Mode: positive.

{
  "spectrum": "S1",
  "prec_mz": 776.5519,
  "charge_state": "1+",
  "peakList": [[91.054, 31], [119.085, 32], [184.072, 999, "C5H15NO4P+"], [185.075, 66], [266.282, 42, "C18H36N+"], [364.259, 50, "C18H39NO4P+"], [387.287, 142, "C25H39O3+"], [390.274, 39], [413.302, 133, "C27H41O3+"]]
}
The ion is C45H79NO7P+. Confidence 0.95. tR 56.5 min.

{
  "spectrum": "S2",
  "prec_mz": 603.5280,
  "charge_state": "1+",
  "peakList": [[91.054, 25], [93.069, 184, "C7H9+"], [95.085, 786, "C7H11+"], [97.064, 32, "C6H9O+"], [97.101, 402, "C7H13+"], [107.085, 176, "C8H11+"], [109.101, 519, "C8H13+"], [111.080, 42, "C7H11O+"], [111.116, 227, "C8H15+"], [121.100, 610, "C9H13+"], [123.116, 219, "C9H15+"], [125.132, 30], [127.111, 25], [135.116, 559, "C10H15+"], [137.131, 95, "C10H17+"], [139.111, 36, "C9H15O+"], [149.131, 272, "C11H17+"], [151.147, 91, "C11H19+"], [153.126, 99, "C10H17O+"], [163.147, 108, "C12H19+"], [165.163, 73, "C12H21+"], [167.142, 28], [177.162, 47, "C13H21+"], [179.178, 24], [191.178, 39, "C14H23+"], [247.240, 208, "C18H31+"], [265.251, 485, "C18H33O+"], [603.530, 999, "C39H71O4+ precursor"]]
}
Ion C39H71O4+, likely [M+H-H2O]+ of C39H72O5; structure open. Class: Glycerolipids. Confidence 0.96. tR 56.2 min.

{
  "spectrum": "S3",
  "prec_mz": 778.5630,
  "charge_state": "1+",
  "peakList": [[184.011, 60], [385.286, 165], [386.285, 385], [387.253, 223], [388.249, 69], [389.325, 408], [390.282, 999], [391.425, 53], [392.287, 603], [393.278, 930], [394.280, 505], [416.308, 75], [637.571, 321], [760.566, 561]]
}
No confident match or formula. tR 57.2 min.

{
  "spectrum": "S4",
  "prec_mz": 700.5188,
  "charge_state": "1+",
  "peakList": [[95.085, 73, "C7H11+"], [109.100, 55, "C8H13+"], [123.116, 37], [237.078, 80], [263.235, 32], [266.282, 120, "C18H36N+"], [311.256, 34], [313.272, 117, "C19H37O3+"], [337.272, 999, "C21H37O3+"], [339.286, 34], [364.259, 159, "C18H39NO4P+"]]
}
The ion is C39H75NO7P+. Class: Glycerophospholipids. Confidence 0.99. tR 55.2 min.

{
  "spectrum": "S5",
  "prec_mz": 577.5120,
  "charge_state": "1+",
  "peakList": [[93.069, 59, "C7H9+"], [95.085, 548, "C7H11+"], [97.100, 227, "C7H13+"], [107.085, 61, "C8H11+"], [109.100, 356, "C8H13+"], [111.080, 20], [111.116, 132, "C8H15+"], [121.100, 210, "C9H13+"], [123.116, 164, "C9H15+"], [125.132, 17], [135.116, 220, "C10H15+"], [137.131, 91, "C10H17+"], [149.131, 95, "C11H17+"], [151.147, 53, "C11H19+"], [163.146, 41, "C12H19+"], [165.163, 37, "C12H21+"], [167.141, 17], [221.225, 20], [239.234, 145, "C16H31O+"], [247.240, 100, "C18H31+"], [265.250, 210, "C18H33O+"], [577.514, 999, "C37H69O4+ precursor"]]
}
The ion is C37H69O4+. Class: Glycerolipids. Confidence 1.00. tR 55.7 min.

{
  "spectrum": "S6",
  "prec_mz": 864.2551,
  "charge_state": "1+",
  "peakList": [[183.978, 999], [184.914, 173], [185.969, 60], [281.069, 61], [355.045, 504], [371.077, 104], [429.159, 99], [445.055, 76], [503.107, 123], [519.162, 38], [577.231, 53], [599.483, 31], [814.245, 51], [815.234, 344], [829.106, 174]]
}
Not annotated. tR 55.8 min.

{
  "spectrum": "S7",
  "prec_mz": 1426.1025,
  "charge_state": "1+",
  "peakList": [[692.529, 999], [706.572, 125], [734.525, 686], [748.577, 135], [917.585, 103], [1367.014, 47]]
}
Unassigned. tR 54.2 min.

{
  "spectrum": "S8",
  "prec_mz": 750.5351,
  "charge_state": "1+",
  "peakList": [[93.070, 70, "C7H9+"], [117.024, 48], [172.088, 50], [184.072, 147, "C5H15NO4P+"], [201.192, 56], [266.281, 246, "C18H36N+"], [361.270, 89, "C23H37O3+"], [364.258, 154, "C18H39NO4P+"], [387.287, 999, "C25H39O3+"], [411.944, 55], [613.027, 44], [613.066, 42], [666.035, 47]]
}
The ion is C43H77NO7P+. Class: Glycerophospholipids. Confidence 0.99. tR 55.1 min.

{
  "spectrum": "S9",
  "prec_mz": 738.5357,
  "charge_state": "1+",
  "peakList": [[91.054, 204, "C7H7+"], [93.069, 194, "C7H9+"], [95.085, 184, "C7H11+"], [97.064, 62, "C6H9O+"], [105.069, 114, "C8H9+"], [107.085, 102, "C8H11+"], [109.100, 78, "C8H13+"], [117.069, 126, "C9H9+"], [119.085, 204, "C9H11+"], [121.100, 153, "C9H13+"], [129.054, 191, "C6H9O3+"], [131.084, 141, "C10H11+"], [133.100, 191, "C10H13+"], [145.100, 65, "C11H13+"], [147.116, 88, "C11H15+"], [157.099, 72, "C12H13+"], [171.115, 91, "C13H15+"], [175.147, 61, "C13H19+"], [184.072, 621, "C5H15NO4P+"], [185.075, 245], [186.076, 292, "C8H12NO4+"], [203.178, 224, "C15H23+"], [262.252, 66, "C18H32N+"], [269.224, 61, "C20H29+"], [280.298, 435, "C19H38N+"], [361.271, 999, "C23H37O3+"], [375.287, 73, "C24H39O3+"], [378.273, 472, "C19H41NO4P+"]]
}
Level 3: PC O-34:5 | C42H76NO7P | [M+H]+. Only the total of carbons and double bonds is known. tR 56.1 min.

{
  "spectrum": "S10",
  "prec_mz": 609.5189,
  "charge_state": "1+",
  "peakList": [[91.054, 268, "C7H7+"], [93.069, 476, "C7H9+"], [95.048, 86, "C6H7O+"], [95.085, 670, "C7H11+"], [97.064, 282, "C6H9O+"], [97.100, 175, "C7H13+"], [105.069, 148, "C8H9+"], [107.085, 307, "C8H11+"], [109.100, 368, "C8H13+"], [117.069, 94, "C9H9+"], [119.085, 159, "C9H11+"], [121.100, 448, "C9H13+"], [123.116, 121, "C9H15+"], [131.084, 172, "C10H11+"], [133.100, 126, "C10H13+"], [135.116, 237, "C10H15+"], [137.134, 54], [145.101, 100, "C11H13+"], [149.130, 87], [159.116, 68, "C12H15+"], [161.131, 67, "C12H17+"], [184.072, 118], [279.266, 999, "C19H35O+"], [311.234, 54, "C22H31O+"], [422.329, 48], [440.128, 45], [591.507, 59, "C41H67O2+ (H2O lost)"], [609.517, 319, "C41H69O3+ precursor"]]
}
Formula only (level 4): C41H68O3, [M+H]+. tR 55.2 min.

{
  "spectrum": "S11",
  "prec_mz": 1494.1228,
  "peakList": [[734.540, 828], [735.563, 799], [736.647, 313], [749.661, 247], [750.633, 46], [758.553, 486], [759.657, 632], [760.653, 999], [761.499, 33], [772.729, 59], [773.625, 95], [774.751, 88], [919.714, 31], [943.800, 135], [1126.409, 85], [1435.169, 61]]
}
Unknown. tR 54.4 min.

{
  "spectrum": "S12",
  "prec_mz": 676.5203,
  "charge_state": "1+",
  "peakList": [[95.085, 46, "C7H11+"], [109.100, 33], [257.245, 66, "C16H33O2+"], [266.282, 116, "C18H36N+"], [313.271, 999, "C19H37O3+"], [364.259, 146, "C18H39NO4P+"]]
}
Ion C37H75NO7P+, likely [M+H]+ of C37H74NO7P; structure open. Class: Glycerophospholipids. Confidence 0.99. tR 57.1 min.

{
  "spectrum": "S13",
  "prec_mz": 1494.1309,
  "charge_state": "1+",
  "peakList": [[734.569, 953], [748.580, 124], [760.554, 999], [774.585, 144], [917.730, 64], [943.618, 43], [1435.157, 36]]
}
No annotation. tR 55.4 min.

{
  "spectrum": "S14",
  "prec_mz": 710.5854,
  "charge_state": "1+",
  "peakList": [[252.267, 130, "C17H34N+"], [264.267, 999, "C18H34N+"], [282.277, 107, "C18H36NO+"]]
}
Ion C42H80NO7+, likely [M+H-H2O]+ of C42H81NO8; structure open. Class: Sphingolipids. Confidence 0.99. tR 55.5 min.

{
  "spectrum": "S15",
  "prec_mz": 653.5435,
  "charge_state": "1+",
  "peakList": [[91.054, 692, "C7H7+"], [93.069, 502, "C7H9+"], [95.085, 999, "C7H11+"], [97.101, 304, "C7H13+"], [105.069, 498, "C8H9+"], [107.085, 309, "C8H11+"], [109.100, 615, "C8H13+"], [111.116, 139, "C8H15+"], [117.069, 468, "C9H9+"], [119.085, 529, "C9H11+"], [121.100, 265, "C9H13+"], [123.116, 265, "C9H15+"], [129.069, 165, "C10H9+"], [131.085, 690, "C10H11+"], [133.100, 323, "C10H13+"], [135.116, 138, "C10H15+"], [137.131, 101, "C10H17+"], [143.084, 159, "C11H11+"], [145.100, 375, "C11H13+"], [147.116, 201, "C11H15+"], [157.100, 113, "C12H13+"], [159.116, 287, "C12H15+"], [161.131, 107, "C12H17+"], [171.116, 94, "C13H15+"], [173.131, 137, "C13H17+"], [201.162, 151, "C15H21+"], [267.266, 83, "C18H35O+"], [653.545, 684, "C43H73O4+ precursor"]]
}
The ion is C43H73O4+. Class: Glycerolipids. Confidence 0.98. tR 56.7 min.

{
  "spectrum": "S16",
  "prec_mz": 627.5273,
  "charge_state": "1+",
  "peakList": [[91.054, 255, "C7H7+"], [93.069, 151, "C7H9+"], [95.085, 414, "C7H11+"], [97.101, 136, "C7H13+"], [105.069, 207, "C8H9+"], [107.085, 94, "C8H11+"], [109.100, 229, "C8H13+"], [111.116, 64, "C8H15+"], [117.069, 99, "C9H9+"], [119.085, 281, "C9H11+"], [121.100, 107, "C9H13+"], [123.116, 112, "C9H15+"], [131.085, 109, "C10H11+"], [133.100, 210, "C10H13+"], [137.131, 60, "C10H17+"], [145.100, 50, "C11H13+"], [147.116, 100, "C11H15+"], [157.100, 63, "C12H13+"], [161.131, 59, "C12H17+"], [171.115, 55, "C13H15+"], [175.147, 50, "C13H19+"], [185.131, 47, "C14H17+"], [203.178, 226, "C15H23+"], [267.266, 58, "C18H35O+"], [269.224, 45, "C20H29+"], [341.303, 999, "C21H41O3+"], [395.312, 97, "C24H43O4+"], [627.529, 295, "C41H71O4+ precursor"]]
}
Ion C41H71O4+, likely [M+H-H2O]+ of C41H72O5; structure open. Class: Glycerolipids. Confidence 0.95. tR 56.5 min.

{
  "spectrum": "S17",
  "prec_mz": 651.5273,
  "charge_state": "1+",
  "peakList": [[91.054, 825, "C7H7+"], [93.069, 599, "C7H9+"], [95.085, 999, "C7H11+"], [97.101, 341, "C7H13+"], [105.069, 579, "C8H9+"], [107.085, 310, "C8H11+"], [109.100, 623, "C8H13+"], [111.116, 180, "C8H15+"], [117.069, 507, "C9H9+"], [119.085, 539, "C9H11+"], [121.100, 220, "C9H13+"], [123.116, 259, "C9H15+"], [129.069, 240, "C10H9+"], [131.085, 695, "C10H11+"], [133.100, 304, "C10H13+"], [135.116, 94, "C10H15+"], [143.084, 222, "C11H11+"], [145.100, 403, "C11H13+"], [147.116, 156, "C11H15+"], [157.100, 157, "C12H13+"], [159.115, 240, "C12H15+"], [161.131, 136, "C12H17+"], [169.100, 100, "C13H13+"], [171.115, 136, "C13H15+"], [173.131, 129, "C13H17+"], [201.162, 127, "C15H21+"], [341.302, 140, "C21H41O3+"], [651.529, 647, "C43H71O4+ precursor"]]
}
Ion C43H71O4+, likely [M+H-H2O]+ of C43H72O5; structure open. Confidence 0.95. tR 55.8 min.

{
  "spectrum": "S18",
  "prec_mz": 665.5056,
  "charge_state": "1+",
  "peakList": [[91.054, 37], [95.085, 83, "C7H11+"], [107.085, 49], [109.100, 58, "C8H13+"], [119.085, 39, "C9H11+"], [121.101, 56, "C9H13+"], [131.084, 68, "C10H11+"], [133.100, 40, "C10H13+"], [135.116, 45, "C10H15+"], [145.099, 46], [147.116, 48, "C11H15+"], [159.115, 42, "C12H15+"], [161.131, 39, "C12H17+"], [173.131, 48, "C13H17+"], [184.072, 143], [199.145, 47], [211.146, 39, "C16H19+"], [213.162, 87, "C16H21+"], [223.147, 36, "C17H19+"], [227.176, 54], [269.225, 71, "C20H29+"], [283.237, 51], [293.223, 139, "C22H29+"], [309.220, 61], [311.235, 245, "C22H31O+"], [337.271, 135], [573.461, 55], [665.509, 999, "C43H69O5+ precursor"]]
}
Level 3: related to DG 40:6, with -H4 (-4.0313 Da). Ion C43H69O5+, neutral C43H68O5. The formula is firmer than the structure. tR 56.1 min.

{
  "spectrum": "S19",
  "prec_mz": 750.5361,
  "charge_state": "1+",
  "peakList": [[93.069, 31], [133.099, 36], [184.072, 999, "C5H15NO4P+"], [185.075, 230], [186.076, 84], [266.281, 39], [361.271, 237, "C23H37O3+"], [364.258, 137, "C18H39NO4P+"], [387.286, 668, "C25H39O3+"], [390.274, 87, "C20H41NO4P+"]]
}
The ion is C43H77NO7P+. Class: Glycerophospholipids. Confidence 0.95. tR 56.0 min.

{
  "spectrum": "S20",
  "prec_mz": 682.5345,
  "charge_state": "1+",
  "peakList": [[91.054, 71, "C7H7+"], [93.069, 92, "C7H9+"], [95.085, 225, "C7H11+"], [105.069, 66, "C8H9+"], [107.085, 92, "C8H11+"], [109.100, 150, "C8H13+"], [117.069, 52, "C9H9+"], [119.085, 109, "C9H11+"], [121.100, 147, "C9H13+"], [123.116, 59, "C9H15+"], [131.084, 72, "C10H11+"], [133.100, 114, "C10H13+"], [135.116, 76, "C10H15+"], [145.100, 65, "C11H13+"], [147.115, 84, "C11H15+"], [149.131, 45, "C11H17+"], [159.115, 52, "C12H15+"], [161.132, 72, "C12H17+"], [171.115, 67, "C13H15+"], [173.131, 50, "C13H17+"], [175.146, 50, "C13H19+"], [184.072, 63], [227.178, 52, "C17H23+"], [263.235, 48, "C18H31O+"], [293.224, 47, "C22H29+"], [337.271, 999, "C21H37O3+"], [385.270, 151, "C25H37O3+"], [665.511, 58, "C43H69O5+ (NH3 lost)"]]
}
Tentative composition C43H72NO5+. tR 56.0 min.

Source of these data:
Sample origin: Mus musculus
Preparation in this study: Modified Folch chloroform-methanol-water extraction; lipid layer in methanol; nanoUPLC HSS T3 column, 90 min gradient; Velos Orbitrap, HCD and CID, positive mode.
Method: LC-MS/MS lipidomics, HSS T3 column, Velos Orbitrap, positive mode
Strain: C57BL/6J
Material: lung
Title: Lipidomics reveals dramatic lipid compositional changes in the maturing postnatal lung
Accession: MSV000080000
